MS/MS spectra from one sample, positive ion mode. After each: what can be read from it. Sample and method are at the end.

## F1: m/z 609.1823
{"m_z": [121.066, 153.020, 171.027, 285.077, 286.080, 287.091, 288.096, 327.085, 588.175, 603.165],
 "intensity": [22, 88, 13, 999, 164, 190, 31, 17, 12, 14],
 "assignment": ["", "C7H5O4+", "", "C16H13O5+", "", "", "", "", "", ""]}
Result: Ion formula C28H33O15+; adduct and structure open. Confidence 0.93. Elutes at 262 s.

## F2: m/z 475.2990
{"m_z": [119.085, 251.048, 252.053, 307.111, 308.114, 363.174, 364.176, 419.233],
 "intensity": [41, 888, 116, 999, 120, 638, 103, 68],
 "assignment": ["", "C12H12O4P+", "", "C16H20O4P+", "", "C20H28O4P+", "", ""]}
Result: Likely formula C28H43O4P ([M+H]+, ion C28H44O4P+). Class: Organic phosphoric acids and derivatives. Confidence 0.90. Elutes at 487 s.
Ranked candidates for C28H43O4P [M+H]+: bis(2,4-ditert-butylphenyl) hydrogen phosphate, CC(C)(C)c1ccc(OP(=O)(O)Oc2ccc(C(C)(C)C)cc2C(C)(C)C)c(C(C)(C)C)c1 (0.30); bis(2,6-ditert-butylphenyl) hydrogen phosphate, CC(C)(C)c1cccc(C(C)(C)C)c1OP(=O)(O)Oc1c(C(C)(C)C)cccc1C(C)(C)C (0.07); CC(C)(C)CC(C)(C)c1ccc(OP(=O)(O)Oc2ccc(C(C)(C)CC(C)(C)C)cc2)cc1 (0.04); bis(3,5-ditert-butylphenyl) hydrogen phosphate, CC(C)(C)c1cc(OP(=O)(O)Oc2cc(C(C)(C)C)cc(C(C)(C)C)c2)cc(C(C)(C)C)c1 (0.03); something else (0.56)

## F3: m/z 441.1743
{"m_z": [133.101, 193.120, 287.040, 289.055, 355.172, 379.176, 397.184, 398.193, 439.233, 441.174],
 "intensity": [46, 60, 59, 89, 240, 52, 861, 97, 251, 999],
 "assignment": ["C10H13+", "C10H18NaO2+", "", "", "", "C18H28NaO7+ (CH2O3 lost)", "C18H30NaO8+ (CO2 lost)", "", "", "C19H30NaO10+ precursor"]}
Result: Likely formula C19H30O10 ([M+Na]+, ion C19H30NaO10+). Confidence 0.90. Elutes at 258 s.

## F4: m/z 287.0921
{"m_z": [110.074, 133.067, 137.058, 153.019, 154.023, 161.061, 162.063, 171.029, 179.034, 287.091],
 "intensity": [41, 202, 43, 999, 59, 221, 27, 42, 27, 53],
 "assignment": ["", "C9H9O+", "", "C7H5O4+", "", "C10H9O2+", "", "", "", "C16H15O5+ precursor"]}
Result: Level 2: isosakuranetin | C16H14O5 | [M+H]+ | COc1ccc(C2CC(=O)c3c(O)cc(O)cc3O2)cc1. Elutes at 276 s.

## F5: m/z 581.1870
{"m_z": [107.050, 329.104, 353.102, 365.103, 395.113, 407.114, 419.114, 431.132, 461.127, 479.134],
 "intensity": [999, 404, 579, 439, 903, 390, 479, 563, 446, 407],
 "assignment": ["C7H7O+", "C18H17O6+", "C20H17O6+", "", "", "", "C24H19O7+", "", "C26H21O8+", "C26H23O9+"]}
Result: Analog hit: 1-[2,4,6-Trihydroxy-3,5-bis(beta-D-glucopyranosyl)phenyl]-3-phenyl-1-propanone | O=C(CCc1ccccc1)c1c(O)c(C2OC(CO)C(O)C(O)C2O)c(O)c(C2OC(CO)C(O)C(O)C2O)c1O | [M+H-H2O]+ | delta +15.9949 | +O. 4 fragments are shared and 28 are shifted. That gives C27H33O14+. The formula is firmer than the structure. Elutes at 216 s.

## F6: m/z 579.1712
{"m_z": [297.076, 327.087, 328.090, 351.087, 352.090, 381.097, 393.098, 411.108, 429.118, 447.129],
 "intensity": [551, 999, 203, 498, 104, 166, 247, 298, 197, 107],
 "assignment": ["C17H13O5+", "C18H15O6+", "", "C20H15O6+", "", "C21H17O7+", "", "C22H19O8+", "C22H21O9+", "C22H23O10+"]}
Result: Likely formula C27H30O14 ([M+H]+, ion C27H31O14+). Class: Flavonoids. Confidence 0.98. Elutes at 255 s.

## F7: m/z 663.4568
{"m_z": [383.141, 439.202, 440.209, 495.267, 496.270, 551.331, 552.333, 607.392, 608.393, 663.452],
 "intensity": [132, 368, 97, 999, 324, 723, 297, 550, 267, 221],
 "assignment": ["C22H24O4P+", "", "", "C30H40O4P+", "", "C34H48O4P+", "", "C38H56O4P+ (C4H8 lost)", "", "C42H64O4P+ precursor"]}
Result: Neutral formula C42H63O4P ([M+H]+); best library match Tris(2,4-di-tert-butylphenyl)phosphate, SMILES CC(C)(C)c1ccc(OP(=O)(Oc2ccc(C(C)(C)C)cc2C(C)(C)C)Oc2ccc(C(C)(C)C)cc2C(C)(C)C)c(C(C)(C)C)c1. Elutes at 704 s.

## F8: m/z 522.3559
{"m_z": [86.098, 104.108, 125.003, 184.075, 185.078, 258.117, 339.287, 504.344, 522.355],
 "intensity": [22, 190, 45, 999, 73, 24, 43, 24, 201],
 "assignment": ["", "C5H14NO+", "", "C5H15NO4P+", "", "", "", "", "C26H53NO7P+ precursor"]}
Result: [M+H]+ of LPC 18:1, C26H52NO7P (rule-based lipid annotation). Elutes at 429 s.

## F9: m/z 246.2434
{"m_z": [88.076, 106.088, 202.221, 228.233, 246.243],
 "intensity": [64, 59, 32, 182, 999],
 "assignment": ["", "", "", "C14H30NO+ (H2O lost)", "C14H32NO2+ precursor"]}
Result: Ion formula C14H32NO2+; adduct and structure open. Confidence 1.00. Elutes at 301 s.

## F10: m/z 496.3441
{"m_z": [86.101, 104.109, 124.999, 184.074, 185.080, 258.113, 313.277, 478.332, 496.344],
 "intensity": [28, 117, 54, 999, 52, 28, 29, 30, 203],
 "assignment": ["", "C5H14NO+", "", "C5H15NO4P+", "", "", "", "", "C24H51NO7P+ precursor"]}
Result: Ion formula C24H51NO7P+; adduct and structure open. Class: Glycerophospholipids. Confidence 0.99. Elutes at 418 s.

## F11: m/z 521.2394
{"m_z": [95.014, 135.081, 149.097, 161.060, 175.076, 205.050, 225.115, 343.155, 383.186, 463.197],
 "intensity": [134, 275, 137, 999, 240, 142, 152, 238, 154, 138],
 "assignment": ["C5H3O2+", "C9H11O+", "C10H13O+", "C10H9O2+", "C11H11O2+", "C11H9O4+", "C12H17O4+", "C20H23O5+", "C23H27O5+", "C24H31O9+ (C3H6O lost)"]}
Result: Likely formula C27H36O10 ([M+H]+, ion C27H37O10+). Confidence 0.96. Elutes at 239 s.

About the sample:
Source given for the study: food metagenome
Instrument: maXis
Preparation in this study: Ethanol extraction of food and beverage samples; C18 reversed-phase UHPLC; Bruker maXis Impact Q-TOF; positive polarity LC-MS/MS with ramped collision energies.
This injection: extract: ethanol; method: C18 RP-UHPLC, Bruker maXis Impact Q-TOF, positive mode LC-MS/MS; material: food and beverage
Project: Global Foodomics dataset 3500
